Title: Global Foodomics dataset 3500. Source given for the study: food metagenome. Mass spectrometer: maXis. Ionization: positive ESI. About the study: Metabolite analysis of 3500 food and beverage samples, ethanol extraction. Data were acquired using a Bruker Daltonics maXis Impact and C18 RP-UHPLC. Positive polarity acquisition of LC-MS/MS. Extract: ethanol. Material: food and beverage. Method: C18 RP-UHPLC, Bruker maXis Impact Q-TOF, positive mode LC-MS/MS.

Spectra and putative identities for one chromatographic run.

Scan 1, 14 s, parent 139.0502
66.0361	4
81.0464	32
93.0458	100	C5H5N2+
94.0497	10
95.0610	28	C5H7N2+
97.0406	3	C4H5N2O+
121.0396	65	C6H5N2O+
122.0426	7
123.0552	6
139.0502	16	C6H7N2O2+ precursor
Result: C6H6N2O2, seen as [M+H]+. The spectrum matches Urocanic acid, O=C(O)C=Cc1c[nH]cn1 (MSI level 2). (Organoheterocyclic compounds > Azoles)

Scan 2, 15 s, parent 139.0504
66.0360	3
81.0462	17
93.0458	100	C5H5N2+
94.0498	9
95.0614	21	C5H7N2+
121.0399	62	C6H5N2O+
122.0429	5
123.0548	3
139.0502	18	C6H7N2O2+ precursor
Result: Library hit: Urocanic acid; C6H6N2O2; [M+H]+; O=C(O)C=Cc1c[nH]cn1. (Organoheterocyclic compounds > Azoles)

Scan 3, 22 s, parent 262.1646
84.0824	4
85.0296	100	C4H5O2+
86.0984	18
110.0725	5
132.1020	20	C6H14NO2+
144.1021	22	C7H14NO2+
145.0504	13	C6H9O4+
145.0755	5
189.0652	5
262.1646	30	C12H24NO5+ precursor
Result: Level 3: CAR 5:0;O | C12H23NO5 | [M+H]+.

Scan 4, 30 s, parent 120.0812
77.0403	8
91.0551	51	C7H7+
92.0582	5
95.0497	7
102.0462	6
103.0545	100	C8H7+
104.0574	13
105.0450	24
118.0647	8
120.0812	27	C8H10N+ precursor
Result: Ion formula C8H10N+; adduct and structure open.

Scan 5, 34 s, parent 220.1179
90.0562	29
95.0496	27	C6H7O+
96.0821	15
98.0246	52	C4H4NO2+
113.0601	15	C6H9O2+
120.0814	14
124.0760	100	C7H10NO+
142.0869	32	C7H12NO2+
184.0969	26	C9H14NO3+
202.1065	20
Result: [M+H]+ of C9H17NO5. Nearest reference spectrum pantothenic acid, CC(C)(CO)C(O)C(=O)NCCC(=O)O; the fit is partial, so an isomer is as likely. (Organooxygen compounds)

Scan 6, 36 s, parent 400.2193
70.0669	14
127.0867	90	C6H11N2O+
128.0888	7
129.1027	6
155.0816	100	C7H11N2O2+
156.0836	9
169.1330	9
183.1492	16	C10H19N2O+
211.1439	6	C11H19N2O2+
240.1700	6
Result: Ion C17H30N5O6+, likely [M+H]+ of C17H29N5O6; structure open. Likely class: Polypeptides.
Candidates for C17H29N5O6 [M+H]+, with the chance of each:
  CC(C)CC(NC(=O)C1CCCN1C(=O)CN)C(=O)NC(CC(N)=O)C(=O)O (in silico) 0.07
  CCC(C)C(NC(=O)C1CCCN1C(=O)CN)C(=O)NC(CC(N)=O)C(=O)O (in silico) 0.03
  not listed 0.90

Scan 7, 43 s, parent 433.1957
86.0977	56
143.0448	15	C5H7N2O3+
185.0558	100	C7H9N2O4+
185.0918	12	C8H13N2O3+
201.1229	37	C9H17N2O3+
203.0664	92	C7H11N2O5+
203.1392	18	C9H19N2O3+
204.0693	10
213.0873	20	C9H13N2O4+
231.0612	63	C8H11N2O6+
Result: Ion C17H29N4O9+, likely [M+H]+ of C17H28N4O9; structure open. Likely class: Polypeptides.
Candidates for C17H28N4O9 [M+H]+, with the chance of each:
  CC(C)CC(NC(=O)C(CC(=O)O)NC(=O)C(N)CC(=O)O)C(=O)NC(C)C(=O)O (in silico) 0.15
  CCC(C)C(NC(=O)C(CC(=O)O)NC(=O)C(N)CC(=O)O)C(=O)NC(C)C(=O)O (in silico) 0.03
  not listed 0.82

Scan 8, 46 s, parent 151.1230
95.0607	2	C5H7N2+
109.0771	21	C6H9N2+
110.0845	18
111.0875	2
121.0752	2
123.0919	4	C7H11N2+
134.0963	2	C9H12N+
136.0986	2
149.1078	2
151.1232	100	C9H15N2+ precursor
Result: Ion formula C9H15N2+; adduct and structure open.
